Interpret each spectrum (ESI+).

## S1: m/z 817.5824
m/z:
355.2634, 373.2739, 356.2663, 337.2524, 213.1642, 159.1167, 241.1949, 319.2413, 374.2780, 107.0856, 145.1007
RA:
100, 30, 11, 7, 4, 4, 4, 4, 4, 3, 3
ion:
C24H35O2+, C24H37O3+, -, C24H33O+, C16H21+, -, -, -, -, -, -
Interpretation: The ion is C48H81O10+. Class: Steroids and steroid derivatives. RT = 4.3 min.
Ranked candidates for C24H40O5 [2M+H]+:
  30% Muricholic acid, CC(CCC(=O)O)C1CCC2C3C(O)C(O)C4CC(O)CCC4(C)C3CCC12C
  70% not listed

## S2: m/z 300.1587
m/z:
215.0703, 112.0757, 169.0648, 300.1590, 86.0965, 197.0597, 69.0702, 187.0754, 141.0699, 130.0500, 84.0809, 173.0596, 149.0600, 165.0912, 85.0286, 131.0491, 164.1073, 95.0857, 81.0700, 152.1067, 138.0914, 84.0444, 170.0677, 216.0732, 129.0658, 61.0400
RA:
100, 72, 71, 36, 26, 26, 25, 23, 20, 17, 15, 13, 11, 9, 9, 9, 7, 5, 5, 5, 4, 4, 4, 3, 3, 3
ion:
C13H11O3+, C6H10NO+, C12H9O+, precursor, C5H12N+, C13H9O2+, C5H9+, C12H11O2+, C11H9+, C5H8NO3+, C5H10N+, C11H9O2+, C9H9O2+, C10H13O2+, C4H5O2+, C9H7O+, C10H14NO+, C7H11+, C6H9+, C9H14NO+, C8H12NO+, -, -, -, -, -
Interpretation: The ion is C18H22NO3+. RT = 4.3 min

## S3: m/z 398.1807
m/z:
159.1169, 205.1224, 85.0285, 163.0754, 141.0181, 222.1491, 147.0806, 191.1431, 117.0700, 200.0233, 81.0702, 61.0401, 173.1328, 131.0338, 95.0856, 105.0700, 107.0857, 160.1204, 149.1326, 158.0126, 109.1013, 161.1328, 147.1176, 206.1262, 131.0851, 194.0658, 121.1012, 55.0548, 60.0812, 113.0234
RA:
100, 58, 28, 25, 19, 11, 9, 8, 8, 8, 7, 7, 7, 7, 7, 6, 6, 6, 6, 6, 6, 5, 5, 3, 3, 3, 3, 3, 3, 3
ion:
C12H15+, C13H17O2+, C4H5O2+, C10H11O2+, C6H5O4+, C13H20NO2+, C10H11O+, C13H19O+, C9H9+, -, C6H9+, -, C13H17+, C5H7O4+, C7H11+, C8H9+, C8H11+, -, C11H17+, -, C8H13+, C12H17+, C11H15+, -, -, -, -, -, -, -
Interpretation: C19H28NO8+; most likely C19H24O8 as [M+NH4]+. No structure assigned. Class: Organooxygen compounds. RT = 4.4 min

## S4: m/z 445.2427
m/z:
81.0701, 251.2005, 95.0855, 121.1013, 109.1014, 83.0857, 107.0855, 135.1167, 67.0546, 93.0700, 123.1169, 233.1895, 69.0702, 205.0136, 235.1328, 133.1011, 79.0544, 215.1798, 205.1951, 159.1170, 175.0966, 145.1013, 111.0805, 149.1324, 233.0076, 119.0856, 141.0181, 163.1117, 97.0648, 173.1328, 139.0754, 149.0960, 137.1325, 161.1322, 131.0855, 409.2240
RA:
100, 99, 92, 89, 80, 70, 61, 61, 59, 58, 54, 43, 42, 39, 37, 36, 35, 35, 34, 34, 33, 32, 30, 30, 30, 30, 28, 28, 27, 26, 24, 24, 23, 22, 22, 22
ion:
C6H9+, C16H27O2+, C7H11+, C9H13+, C8H13+, C6H11+, C8H11+, C10H15+, C5H7+, C7H9+, C9H15+, C16H25O+, C5H9+, -, C14H19O3+, C10H13+, C6H7+, C16H23+, C15H25+, C12H15+, C8H15O4+, C11H13+, C7H11O+, C11H17+, -, C9H11+, C6H5O4+, C11H15O+, C6H9O+, C13H17+, C8H11O2+, C10H13O+, C10H17+, C12H17+, C10H11+, -
Interpretation: The ion is C22H37O9+. RT = 4.4 min

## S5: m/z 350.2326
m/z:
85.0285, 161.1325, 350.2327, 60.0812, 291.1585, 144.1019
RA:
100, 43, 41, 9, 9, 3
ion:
C4H5O2+, C12H17+, precursor, C3H10N+, C17H23O4+, -
Interpretation: The ion is C20H32NO4+. Class: Fatty Acyls. RT = 4.4 min

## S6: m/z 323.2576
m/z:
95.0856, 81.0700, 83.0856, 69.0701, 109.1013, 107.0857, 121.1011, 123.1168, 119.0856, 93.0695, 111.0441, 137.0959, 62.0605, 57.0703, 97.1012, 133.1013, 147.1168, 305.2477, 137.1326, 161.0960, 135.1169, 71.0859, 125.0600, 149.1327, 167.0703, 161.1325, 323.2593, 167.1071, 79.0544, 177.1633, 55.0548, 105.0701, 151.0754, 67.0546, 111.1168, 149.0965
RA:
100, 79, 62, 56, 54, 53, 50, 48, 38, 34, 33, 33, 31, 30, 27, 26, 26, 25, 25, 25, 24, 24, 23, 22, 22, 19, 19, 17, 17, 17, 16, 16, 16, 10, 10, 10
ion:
C7H11+, C6H9+, C6H11+, C5H9+, C8H13+, C8H11+, C9H13+, C9H15+, C9H11+, C7H9+, C6H7O2+, C9H13O+, -, C4H9+, C7H13+, C10H13+, C11H15+, C20H33O2+, C10H17+, C11H13O+, C10H15+, C5H11+, C7H9O2+, C11H17+, C9H11O3+, C12H17+, precursor, C10H15O2+, C6H7+, C13H21+, C4H7+, C8H9+, C9H11O2+, C5H7+, C8H15+, C10H13O+
Interpretation: The ion is C20H35O3+. RT = 4.5 min

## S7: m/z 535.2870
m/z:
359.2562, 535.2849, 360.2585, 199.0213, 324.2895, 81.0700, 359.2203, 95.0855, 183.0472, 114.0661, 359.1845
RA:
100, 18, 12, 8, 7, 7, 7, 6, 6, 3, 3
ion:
C21H36NaO3+, precursor, -, C6H8NaO6+, -, C6H9+, -, C7H11+, -, -, -
Interpretation: C27H44NaO9+; most likely C27H44O9 as [M+Na]+. No structure assigned. RT = 4.5 min

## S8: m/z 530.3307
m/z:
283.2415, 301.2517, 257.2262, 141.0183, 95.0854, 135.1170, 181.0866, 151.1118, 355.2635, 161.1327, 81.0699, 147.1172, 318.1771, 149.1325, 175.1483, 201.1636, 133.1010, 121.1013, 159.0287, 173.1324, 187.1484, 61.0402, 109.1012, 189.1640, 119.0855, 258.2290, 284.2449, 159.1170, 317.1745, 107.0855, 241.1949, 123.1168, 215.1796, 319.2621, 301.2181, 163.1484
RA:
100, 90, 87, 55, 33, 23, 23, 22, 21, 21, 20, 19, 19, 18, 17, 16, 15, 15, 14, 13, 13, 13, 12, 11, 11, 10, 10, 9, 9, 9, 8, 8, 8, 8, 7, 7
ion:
C21H31+, C21H33O+, C19H29+, C6H5O4+, C7H11+, C10H15+, C10H13O3+, C10H15O+, C24H35O2+, C12H17+, C6H9+, C11H15+, -, C11H17+, C13H19+, C15H21+, C10H13+, C9H13+, C6H7O5+, C13H17+, C14H19+, -, C8H13+, C14H21+, C9H11+, -, -, C12H15+, -, C8H11+, C18H25+, C9H15+, C16H23+, C21H35O2+, -, C12H19+
Interpretation: C27H48NO9+; most likely C27H44O9 as [M+NH4]+. No structure assigned. RT = 4.5 min.
Ranked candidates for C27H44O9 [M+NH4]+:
  14% Pregnanetriol 3a-O-b-glucuronide, CC(O)C1(O)CCC2C3CCC4CC(OC5OC(C(=O)O)C(O)C(O)C5O)CCC4(C)C3CCC21C
  4% CC12CCC(O)CC1CCC1C2CCC2(C)C(C(CO)OC3OC(C(=O)O)C(O)C(O)C3O)CCC12
  82% not listed

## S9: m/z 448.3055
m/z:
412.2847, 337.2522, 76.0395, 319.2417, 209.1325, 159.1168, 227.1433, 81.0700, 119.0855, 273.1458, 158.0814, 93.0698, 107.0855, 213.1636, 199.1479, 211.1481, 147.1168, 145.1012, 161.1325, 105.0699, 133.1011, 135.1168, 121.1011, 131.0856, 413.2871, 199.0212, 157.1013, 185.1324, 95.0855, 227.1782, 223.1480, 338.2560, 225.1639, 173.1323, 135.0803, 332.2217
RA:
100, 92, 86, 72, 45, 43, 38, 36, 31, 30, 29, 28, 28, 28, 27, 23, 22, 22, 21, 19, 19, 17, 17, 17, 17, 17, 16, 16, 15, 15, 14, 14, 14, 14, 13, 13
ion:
C26H38NO3+, C24H33O+, C2H6NO2+, C24H31+, C16H17+, C12H15+, C16H19O+, C6H9+, C9H11+, -, C7H12NO3+ from *C(C)CCC(=O)NCC(=O)O, C7H9+, C8H11+, C16H21+, C15H19+, C16H19+, C11H15+, C11H13+, C12H17+, C8H9+, C10H13+, C10H15+, C9H13+, C10H11+, -, -, C12H13+, C14H17+, C7H11+, -, C17H19+, -, C17H21+, C13H17+, -, -
Interpretation: C26H43NO6, seen as [M+H-H2O]+. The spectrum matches glycocholic acid, CC(CCC(=O)NCC(=O)O)C1CCC2C3C(O)CC4CC(O)CCC4(C)C3CC(O)C12C (MSI level 2). Compound class: Lipids and lipid-like molecules > Steroids and steroid derivatives. RT = 4.6 min

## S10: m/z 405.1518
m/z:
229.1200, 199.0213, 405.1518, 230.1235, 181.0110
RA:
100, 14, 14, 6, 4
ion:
C13H18NaO2+, C6H8NaO6+, precursor, -, C6H6NaO5+
Interpretation: C19H26NaO8+; most likely C19H26O8 as [M+Na]+. No structure assigned. RT = 4.6 min.
Ranked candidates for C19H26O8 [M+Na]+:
  48% CC(C)Cc1ccc(C(C)C(=O)OC2OC(C(=O)O)C(O)C(O)C2O)cc1
  52% not listed

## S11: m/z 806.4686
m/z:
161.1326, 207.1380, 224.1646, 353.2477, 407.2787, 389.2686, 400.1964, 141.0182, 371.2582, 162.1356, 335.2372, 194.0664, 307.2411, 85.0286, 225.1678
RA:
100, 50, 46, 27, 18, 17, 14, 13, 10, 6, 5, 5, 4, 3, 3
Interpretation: No annotation. RT = 4.6 min

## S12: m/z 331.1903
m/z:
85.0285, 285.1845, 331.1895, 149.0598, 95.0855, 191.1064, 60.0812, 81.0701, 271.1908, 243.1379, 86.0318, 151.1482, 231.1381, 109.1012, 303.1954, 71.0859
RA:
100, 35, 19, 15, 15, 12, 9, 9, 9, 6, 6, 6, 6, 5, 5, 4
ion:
C4H5O2+, C19H25O2+, precursor, C9H9O2+, C7H11+, C12H15O2+, -, C6H9+, -, C16H19O2+, -, C11H19+, C15H19O2+, C8H13+, C19H27O3+, C5H11+
Interpretation: The ion is C20H27O4+. RT = 4.7 min

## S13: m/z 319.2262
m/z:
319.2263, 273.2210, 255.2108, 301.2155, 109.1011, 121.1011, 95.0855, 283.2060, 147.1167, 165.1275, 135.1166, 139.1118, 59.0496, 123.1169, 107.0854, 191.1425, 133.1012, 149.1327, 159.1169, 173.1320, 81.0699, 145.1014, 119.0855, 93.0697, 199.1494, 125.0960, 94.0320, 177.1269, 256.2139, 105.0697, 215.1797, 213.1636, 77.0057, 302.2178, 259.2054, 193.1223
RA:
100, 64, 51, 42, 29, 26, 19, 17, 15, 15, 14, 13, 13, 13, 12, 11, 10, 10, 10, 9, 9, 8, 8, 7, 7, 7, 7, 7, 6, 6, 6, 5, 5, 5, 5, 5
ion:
precursor, C19H29O+, C19H27+, C20H29O2+, C8H13+, C9H13+, C7H11+, C20H27O+, C11H15+, C11H17O+, C10H15+, C9H15O+, C3H7O+, C9H15+, C8H11+, C13H19O+, C10H13+, C11H17+, C12H15+, C13H17+, C6H9+, C11H13+, C9H11+, C7H9+, -, C8H13O+, -, C12H17O+, -, C8H9+, C16H23+, C16H21+, -, -, C18H27O+, C12H17O2+
Interpretation: The ion is C20H31O3+. Class: Prenol lipids. RT = 4.8 min

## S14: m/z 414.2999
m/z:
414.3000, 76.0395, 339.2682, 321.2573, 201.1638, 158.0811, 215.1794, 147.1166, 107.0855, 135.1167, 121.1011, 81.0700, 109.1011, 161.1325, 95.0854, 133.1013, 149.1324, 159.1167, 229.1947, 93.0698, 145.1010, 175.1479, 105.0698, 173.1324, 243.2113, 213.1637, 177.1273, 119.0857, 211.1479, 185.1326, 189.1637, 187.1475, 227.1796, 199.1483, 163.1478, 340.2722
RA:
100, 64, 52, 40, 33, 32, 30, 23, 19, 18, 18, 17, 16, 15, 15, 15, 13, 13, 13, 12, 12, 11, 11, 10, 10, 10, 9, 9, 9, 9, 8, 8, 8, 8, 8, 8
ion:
precursor, C2H6NO2+, C24H35O+, C24H33+, C15H21+, C7H12NO3+ from *C(C)CCC(=O)NCC(=O)O, C16H23+, C11H15+, C8H11+, C10H15+, C9H13+, C6H9+, C8H13+, C12H17+, C7H11+, C10H13+, C11H17+, C12H15+, C17H25+, C7H9+, C11H13+, C13H19+, C8H9+, C13H17+, C18H27+, C16H21+, C12H17O+, C9H11+, C16H19+, C14H17+, C14H21+, C14H19+, C17H23+, C15H19+, C12H19+, -
Interpretation: Putatively Glycoursodeoxycholic acid (C26H43NO5, [M+H-2H2O]+): CC(CCC(=O)NCC(=O)O)C1CCC2C3C(O)CC4CC(O)CCC4(C)C3CCC12C. RT = 4.8 min

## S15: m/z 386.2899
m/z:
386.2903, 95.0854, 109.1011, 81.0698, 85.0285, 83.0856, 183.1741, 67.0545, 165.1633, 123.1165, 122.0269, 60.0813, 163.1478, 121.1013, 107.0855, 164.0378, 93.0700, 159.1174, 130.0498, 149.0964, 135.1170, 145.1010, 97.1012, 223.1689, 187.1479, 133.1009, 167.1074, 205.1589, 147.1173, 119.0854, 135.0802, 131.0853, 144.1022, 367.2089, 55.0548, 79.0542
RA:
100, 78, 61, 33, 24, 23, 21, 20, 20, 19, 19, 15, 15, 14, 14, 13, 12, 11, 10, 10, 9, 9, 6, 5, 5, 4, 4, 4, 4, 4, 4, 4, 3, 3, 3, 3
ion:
precursor, C7H11+, C8H13+, C6H9+, C4H5O2+, C6H11+, C12H23O+, C5H7+, C12H21+, C9H15+, -, C3H10N+, C12H19+, C9H13+, C8H11+, -, C7H9+, C12H15+, C5H8NO3+, C10H13O+, C10H15+, C11H13+, C7H13+, C14H23O2+, C14H19+, C10H13+, C10H15O2+, C14H21O+, C11H15+, C9H11+, C9H11O+, C10H11+, C7H14NO2+, -, C4H7+, -
Interpretation: The ion is C21H40NO5+. RT = 4.8 min

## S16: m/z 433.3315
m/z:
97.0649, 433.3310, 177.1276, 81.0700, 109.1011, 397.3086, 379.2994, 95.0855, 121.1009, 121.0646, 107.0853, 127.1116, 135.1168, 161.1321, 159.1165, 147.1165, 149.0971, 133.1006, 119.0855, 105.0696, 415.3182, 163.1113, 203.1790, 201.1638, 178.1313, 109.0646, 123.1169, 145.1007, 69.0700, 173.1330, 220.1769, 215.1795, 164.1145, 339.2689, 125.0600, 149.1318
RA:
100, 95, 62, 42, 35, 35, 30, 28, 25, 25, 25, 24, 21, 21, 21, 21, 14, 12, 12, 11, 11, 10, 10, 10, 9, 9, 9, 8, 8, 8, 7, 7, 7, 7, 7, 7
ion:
C6H9O+, precursor, C12H17O+, C6H9+, C8H13+, C27H41O2+, C27H39O+, C7H11+, C9H13+, C8H9O+, C8H11+, C8H15O+, C10H15+, C12H17+, C12H15+, C11H15+, -, C10H13+, C9H11+, C8H9+, -, C11H15O+, C15H23+, C15H21+, -, C7H9O+, C9H15+, C11H13+, C5H9+, C13H17+, -, C16H23+, -, C24H35O+, C7H9O2+, C11H17+
Interpretation: The ion is C27H45O4+. Class: Steroids and steroid derivatives. RT = 4.9 min

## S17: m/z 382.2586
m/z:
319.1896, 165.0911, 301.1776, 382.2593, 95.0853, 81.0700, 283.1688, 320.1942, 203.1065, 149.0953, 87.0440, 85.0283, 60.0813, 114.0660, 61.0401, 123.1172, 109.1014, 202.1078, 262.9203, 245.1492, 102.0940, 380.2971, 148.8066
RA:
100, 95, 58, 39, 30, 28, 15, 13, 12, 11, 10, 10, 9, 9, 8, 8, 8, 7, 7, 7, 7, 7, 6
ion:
C19H27O4+, C10H13O2+, -, precursor, C7H11+, C6H9+, C19H23O2+, -, C13H15O2+, C10H13O+, C4H7O2+, C4H5O2+, -, -, -, C9H15+, C8H13+, C9H16NO4+, -, -, -, -, -
Interpretation: The ion is C21H36NO5+. RT = 4.9 min

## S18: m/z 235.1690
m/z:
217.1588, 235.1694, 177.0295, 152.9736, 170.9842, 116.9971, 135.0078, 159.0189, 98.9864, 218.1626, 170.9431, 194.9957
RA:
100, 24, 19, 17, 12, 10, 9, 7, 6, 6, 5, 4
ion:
C15H21O+, precursor, -, -, -, -, -, -, -, -, -, -
Interpretation: The ion is C15H23O2+. RT = 4.9 min.
Ranked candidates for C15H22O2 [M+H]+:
  9% Coprinol, Cc1c(O)c2c(c(C)c1CCO)CC(C)(C)C2
  5% CC1CCC2C(C(=O)O)=CC3CC(C)(C)CC132
  86% not listed

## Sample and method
Source: Homo sapiens
Mass spectrometer: Q Exactive
Preparation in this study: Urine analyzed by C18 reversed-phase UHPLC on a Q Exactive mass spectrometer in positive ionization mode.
Sample: material: urine; clinical group: healthy; method: C18 RP-UHPLC positive mode, Q Exactive
Study: SEED Grants - - Urine
MassIVE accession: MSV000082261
